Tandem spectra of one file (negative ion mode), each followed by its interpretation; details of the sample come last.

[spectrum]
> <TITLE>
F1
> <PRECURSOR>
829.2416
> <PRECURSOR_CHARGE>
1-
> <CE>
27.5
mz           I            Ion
59.0139      11           C2H3O2-
71.0138      5            C3H3O2-
85.0295      6            C4H5O2-
93.0346      28           C6H5O-
109.0296     6            C6H5O2-
111.0454     5            C6H7O2-
121.0297     4            C7H5O2-
135.0454     68           C8H7O2-
137.0609     22           C8H9O2-
155.0348     5            C7H7O4-
173.0456     78           C7H9O5-
179.0351     51           C9H7O4-
181.0507     72           C9H9O4-
191.0563     45           C7H11O6-
207.0512     9            C7H11O7-
353.0877     57           C16H17O9-
475.1461     100          C20H27O13-
476.1497     11
Result: Ion formula C36H45O22-; adduct and structure open.

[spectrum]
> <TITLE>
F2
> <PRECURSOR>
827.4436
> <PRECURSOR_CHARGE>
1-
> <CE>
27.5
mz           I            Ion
59.0138      3
61.9883      12
71.0139      4            C3H3O2-
72.9930      4
75.0088      23           C2H3O3-
83.0142      1
85.0296      16           C4H5O2-
95.0141      3
96.9601      5
113.0246     9            C5H5O3-
157.0146     1
163.0762     1
209.1182     2
471.3490     2
525.3572     2
647.3804     100          C36H55O10-
648.3849     20
767.4581     3
Result: Ion formula C42H67O16-; adduct and structure open.

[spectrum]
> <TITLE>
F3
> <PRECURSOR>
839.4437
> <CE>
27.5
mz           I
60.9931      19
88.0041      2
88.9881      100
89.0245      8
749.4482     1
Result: Unknown.

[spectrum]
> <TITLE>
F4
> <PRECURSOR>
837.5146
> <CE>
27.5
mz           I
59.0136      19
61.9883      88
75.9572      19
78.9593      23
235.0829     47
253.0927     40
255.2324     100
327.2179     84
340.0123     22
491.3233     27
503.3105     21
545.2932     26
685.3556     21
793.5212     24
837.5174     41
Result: Not annotated.

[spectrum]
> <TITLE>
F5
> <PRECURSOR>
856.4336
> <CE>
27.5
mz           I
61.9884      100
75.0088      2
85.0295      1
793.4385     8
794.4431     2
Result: Unknown.

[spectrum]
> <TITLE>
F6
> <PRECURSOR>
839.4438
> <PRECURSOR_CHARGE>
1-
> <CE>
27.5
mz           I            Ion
59.0139      27           C2H3O2-
61.9883      4
71.0138      35           C3H3O2-
72.9930      3
73.0296      7            C3H5O2-
83.0139      8            C4H3O2-
85.0296      18           C4H5O2-
89.0245      10           C3H5O3-
95.0140      4
96.9602      4
99.0086      4
101.0245     30           C4H5O3-
113.0246     14           C5H5O3-
131.0350     8            C5H7O4-
161.0454     3
191.0564     3
779.4229     100          C41H63O14- (loss of C2H4O2)
780.4256     21
Result: Ion formula C43H67O16-; adduct and structure open.

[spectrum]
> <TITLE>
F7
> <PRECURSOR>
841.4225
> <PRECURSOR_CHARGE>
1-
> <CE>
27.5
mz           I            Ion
59.0138      19           C2H3O2-
71.0139      20           C3H3O2-
71.0502      3            C4H7O-
72.9931      5            C2HO3-
75.0088      21           C2H3O3-
85.0296      28           C4H5O2-
87.0090      5            C3H3O3-
89.0246      9            C3H5O3-
93.0345      2            C6H5O-
95.0138      3            C5H3O2-
96.9601      3
99.0088      5            C4H3O3-
101.0245     9            C4H5O3-
113.0246     15           C5H5O3-
119.0349     2            C4H7O4-
173.0453     3            C7H9O5-
191.0561     8            C7H11O6-
841.4228     100          precursor
Result: Likely formula C42H66O17 ([M-H]-, ion C42H65O17-).

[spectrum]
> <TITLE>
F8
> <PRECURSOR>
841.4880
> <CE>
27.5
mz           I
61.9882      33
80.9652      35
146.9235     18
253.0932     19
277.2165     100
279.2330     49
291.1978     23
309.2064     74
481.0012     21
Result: No confident match or formula.

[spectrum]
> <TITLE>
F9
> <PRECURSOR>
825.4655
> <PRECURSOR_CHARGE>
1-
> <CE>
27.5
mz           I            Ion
59.0139      24           C2H3O2-
61.9884      21
71.0138      21           C3H3O2-
72.9932      3
73.0294      5            C3H5O2-
75.0088      9            C2H3O3-
89.0247      9            C3H5O3-
96.9602      8
101.0246     16           C4H5O3-
113.0246     8            C5H5O3-
191.0562     4
209.1176     3
423.3276     6            C29H43O2-
471.3489     18           C30H47O4-
603.3906     26           C35H55O8-
604.3940     5
765.4438     100          C41H65O13- (loss of C2H4O2)
766.4471     24
Result: Ion formula C43H69O15-; adduct and structure open. Class: Prenol lipids.

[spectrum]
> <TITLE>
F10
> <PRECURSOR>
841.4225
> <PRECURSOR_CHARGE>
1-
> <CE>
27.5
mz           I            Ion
59.0138      19           C2H3O2-
71.0139      20           C3H3O2-
71.0502      3            C4H7O-
72.9931      5            C2HO3-
75.0088      21           C2H3O3-
85.0296      28           C4H5O2-
87.0090      5            C3H3O3-
89.0246      9            C3H5O3-
93.0345      2            C6H5O-
95.0138      3            C5H3O2-
96.9601      3
99.0088      5            C4H3O3-
101.0245     9            C4H5O3-
113.0246     15           C5H5O3-
119.0349     2            C4H7O4-
173.0453     3            C7H9O5-
191.0561     8            C7H11O6-
841.4228     100          precursor
Result: Likely formula C42H66O17 ([M-H]-, ion C42H65O17-).

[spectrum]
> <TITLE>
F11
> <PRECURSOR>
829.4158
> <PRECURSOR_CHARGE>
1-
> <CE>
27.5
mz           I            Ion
59.0138      6            C2H3O2-
61.9883      20
71.0139      7            C3H3O2-
72.9933      2
75.0088      37           C2H3O3-
83.0135      2
85.0296      20           C4H5O2-
87.0090      2
95.0141      2
99.0091      2
101.0246     2
113.0244     7            C5H5O3-
455.3529     5            C30H47O3-
569.3858     9            C35H53O6-
631.3823     8
793.4380     100          C42H65O14- (loss of HCl)
794.4416     25
829.4257     2            precursor
Result: Ion formula C42H66ClO14-; adduct and structure open.

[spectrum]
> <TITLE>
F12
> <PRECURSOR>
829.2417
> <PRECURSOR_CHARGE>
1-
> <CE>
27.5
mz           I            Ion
59.0138      11           C2H3O2-
85.0296      7            C4H5O2-
93.0346      23           C6H5O-
109.0295     7            C6H5O2-
111.0451     5            C6H7O2-
121.0296     5            C7H5O2-
135.0454     65           C8H7O2-
137.0246     5            C7H5O3-
137.0609     25           C8H9O2-
173.0455     76           C7H9O5-
179.0351     48           C9H7O4-
181.0507     71           C9H9O4-
191.0562     46           C7H11O6-
207.0507     6            C7H11O7-
353.0879     56           C16H17O9-
354.0898     5
475.1457     100          C20H27O13-
476.1487     9
Result: Ion formula C36H45O22-; adduct and structure open.

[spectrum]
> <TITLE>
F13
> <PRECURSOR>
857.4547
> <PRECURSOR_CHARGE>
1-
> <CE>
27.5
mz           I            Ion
61.9883      14
71.0139      20           C3H3O2-
83.0142      5            C4H3O2-
85.0296      9            C4H5O2-
89.0245      12           C3H5O3-
96.9602      11
101.0247     14           C4H5O3-
113.0243     7            C5H5O3-
165.0193     10           C8H5O4-
179.0349     4            C9H7O4-
181.0505     5            C9H9O4-
191.0563     12           C7H11O6-
195.0664     7            C10H11O4-
223.0603     5
225.0771     4
635.3804     9            C35H55O10-
797.4337     100          C41H65O15- (loss of C2H4O2)
798.4343     20
Result: Ion formula C43H69O17-; adduct and structure open.

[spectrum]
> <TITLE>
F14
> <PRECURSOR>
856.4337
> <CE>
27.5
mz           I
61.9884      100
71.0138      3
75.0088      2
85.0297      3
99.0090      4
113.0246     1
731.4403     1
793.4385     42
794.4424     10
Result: Unknown.

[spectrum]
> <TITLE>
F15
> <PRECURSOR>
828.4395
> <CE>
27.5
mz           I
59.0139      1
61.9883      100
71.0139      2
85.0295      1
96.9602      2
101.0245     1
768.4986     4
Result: Not annotated.

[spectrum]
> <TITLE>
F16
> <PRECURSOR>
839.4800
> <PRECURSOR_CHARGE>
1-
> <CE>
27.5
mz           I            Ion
59.0139      24           C2H3O2-
61.9883      2
69.9712      5
71.0139      14           C3H3O2-
72.9933      2
73.0295      5            C3H5O2-
83.0139      3
85.0297      8            C4H5O2-
89.0246      4            C3H5O3-
96.9603      3
101.0245     10           C4H5O3-
113.0247     4            C5H5O3-
161.0461     2
471.3485     4
633.4006     4            C36H57O9-
767.4955     3
779.4589     100          C42H67O13- (loss of C2H4O2)
780.4614     24
Result: Ion formula C44H71O15-; adduct and structure open. Class: Prenol lipids.

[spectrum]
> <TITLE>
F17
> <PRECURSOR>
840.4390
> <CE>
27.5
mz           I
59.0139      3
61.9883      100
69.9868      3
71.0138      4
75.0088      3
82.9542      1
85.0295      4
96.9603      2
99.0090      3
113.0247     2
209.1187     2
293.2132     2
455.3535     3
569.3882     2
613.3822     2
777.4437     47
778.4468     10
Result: Not annotated.

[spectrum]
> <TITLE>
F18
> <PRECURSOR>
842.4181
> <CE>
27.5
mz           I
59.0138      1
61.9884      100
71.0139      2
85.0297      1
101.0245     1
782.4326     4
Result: No confident match or formula.

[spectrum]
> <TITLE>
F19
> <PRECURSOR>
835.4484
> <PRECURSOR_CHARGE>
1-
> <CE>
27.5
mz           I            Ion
59.0138      23           C2H3O2-
61.9884      3
71.0139      33           C3H3O2-
73.0295      14           C3H5O2-
83.0140      5            C4H3O2-
85.0296      21           C4H5O2-
87.0088      3
89.0245      5            C3H5O3-
99.0089      5            C4H3O3-
101.0246     21           C4H5O3-
113.0246     13           C5H5O3-
159.0300     3
161.0457     6            C6H9O5-
329.2468     3
423.3268     4            C29H43O2-
629.3705     5            C36H53O9-
775.4280     100          C42H63O13- (loss of C2H4O2)
776.4312     28
Result: Ion formula C44H67O15-; adduct and structure open.

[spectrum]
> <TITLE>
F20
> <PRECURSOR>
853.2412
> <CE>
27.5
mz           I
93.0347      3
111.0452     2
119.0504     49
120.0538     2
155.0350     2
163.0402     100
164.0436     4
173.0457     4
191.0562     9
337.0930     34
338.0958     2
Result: Not annotated.

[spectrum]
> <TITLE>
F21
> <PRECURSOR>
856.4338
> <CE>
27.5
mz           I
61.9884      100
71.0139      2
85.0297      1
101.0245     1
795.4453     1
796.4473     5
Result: Not annotated.

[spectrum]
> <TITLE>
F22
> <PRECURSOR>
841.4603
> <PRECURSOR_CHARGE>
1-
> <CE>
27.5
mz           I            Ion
59.0138      28           C2H3O2-
61.9884      25
71.0139      21           C3H3O2-
75.0088      5            C2H3O3-
85.0296      13           C4H5O2-
89.0246      14           C3H5O3-
96.9602      46
101.0246     15           C4H5O3-
113.0243     8            C5H5O3-
135.0448     6            C8H7O2-
165.0556     5            C9H9O3-
173.0455     6            C7H9O5-
191.0561     17           C7H11O6-
487.3436     7            C30H47O5-
601.3749     7            C35H53O8-
619.3853     19           C35H55O9-
781.4387     100          C41H65O14- (loss of C2H4O2)
782.4419     26
Result: Ion formula C43H69O16-; adduct and structure open.

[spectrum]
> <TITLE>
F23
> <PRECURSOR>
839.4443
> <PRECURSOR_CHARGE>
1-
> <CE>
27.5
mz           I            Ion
59.0138      34           C2H3O2-
71.0138      41           C3H3O2-
73.0295      12           C3H5O2-
83.0139      8            C4H3O2-
85.0296      23           C4H5O2-
89.0246      9            C3H5O3-
95.0141      3
99.0090      5            C4H3O3-
101.0245     33           C4H5O3-
113.0245     14           C5H5O3-
131.0351     11           C5H7O4-
161.0456     7            C6H9O5-
529.3164     3
555.3700     7            C34H51O6-
617.3698     12           C35H53O9-
717.4226     4            C40H61O11-
779.4227     100          C41H63O14- (loss of C2H4O2)
780.4258     22
Result: Ion formula C43H67O16-; adduct and structure open.

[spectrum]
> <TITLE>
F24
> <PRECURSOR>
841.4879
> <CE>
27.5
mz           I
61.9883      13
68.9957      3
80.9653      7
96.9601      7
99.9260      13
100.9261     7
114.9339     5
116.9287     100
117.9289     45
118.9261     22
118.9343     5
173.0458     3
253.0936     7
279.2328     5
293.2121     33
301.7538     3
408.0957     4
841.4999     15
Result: Unassigned.

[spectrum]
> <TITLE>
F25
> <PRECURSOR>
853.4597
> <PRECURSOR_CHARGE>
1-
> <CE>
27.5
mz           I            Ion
71.0139      33           C3H3O2-
73.0295      15           C3H5O2-
83.0140      6            C4H3O2-
85.0296      23           C4H5O2-
87.0089      4            C3H3O3-
89.0245      5            C3H5O3-
99.0087      5            C4H3O3-
101.0245     27           C4H5O3-
113.0246     15           C5H5O3-
143.0347     3
159.0300     2
161.0457     7            C6H9O5-
585.3791     4
647.3778     4
731.4390     5            C41H63O11-
749.4498     2
793.4384     100          C42H65O14- (loss of C2H4O2)
794.4413     24
Result: Ion formula C44H69O16-; adduct and structure open.

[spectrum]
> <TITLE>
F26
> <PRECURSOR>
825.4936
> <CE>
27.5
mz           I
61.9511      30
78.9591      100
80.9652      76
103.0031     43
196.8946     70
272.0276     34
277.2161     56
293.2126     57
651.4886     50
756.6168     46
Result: Unknown.

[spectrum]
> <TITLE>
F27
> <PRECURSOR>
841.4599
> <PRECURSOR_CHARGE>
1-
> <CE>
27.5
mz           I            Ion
59.0139      20           C2H3O2-
61.9884      8
71.0139      17           C3H3O2-
73.0296      4            C3H5O2-
83.0141      2
85.0297      8            C4H5O2-
89.0246      9            C3H5O3-
101.0245     11           C4H5O3-
113.0247     6            C5H5O3-
131.0349     3
439.3212     2
469.3340     2
487.3423     9
488.3471     2
601.3738     2
619.3821     14
781.4382     100          C41H65O14- (loss of C2H4O2)
782.4424     26
Result: Ion formula C43H69O16-; adduct and structure open.

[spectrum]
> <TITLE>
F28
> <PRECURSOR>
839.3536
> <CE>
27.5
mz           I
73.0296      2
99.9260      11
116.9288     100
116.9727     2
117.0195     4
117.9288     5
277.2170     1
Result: No confident match or formula.

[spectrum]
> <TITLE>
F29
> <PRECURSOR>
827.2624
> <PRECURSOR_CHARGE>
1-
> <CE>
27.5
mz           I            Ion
59.0138      2
61.9882      1
96.9605      2
109.0294     2
137.0244     6            C7H5O3-
151.0038     12
151.0399     2
166.0273     38           C8H6O4-•
167.0347     4
177.0193     2
181.0508     59           C9H9O4-
182.0540     2
191.0563     3
359.1129     1
387.1084     8            C20H19O8-
402.1318     9
417.1555     100          C22H25O8-
418.1590     11
Result: Likely formula C37H48O21 ([M-H]-, ion C37H47O21-). Class: Lignan glycosides.
Possible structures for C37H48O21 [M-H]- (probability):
- COc1cc(C2OCC3C(c4cc(OC)c(OC5OC(COC(=O)CC(=O)O)C(O)C(O)C5O)c(OC)c4)OCC23)cc(OC)c1OC1OC(CO)C(O)C(O)C1O (in silico), p=0.15
- not listed, p=0.85

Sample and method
Source given for the study: Ilex latifolia
Instrument: Q Exactive
Title: Reference metabolome of Ilex latifolia, several tissues, redundant spectra removed
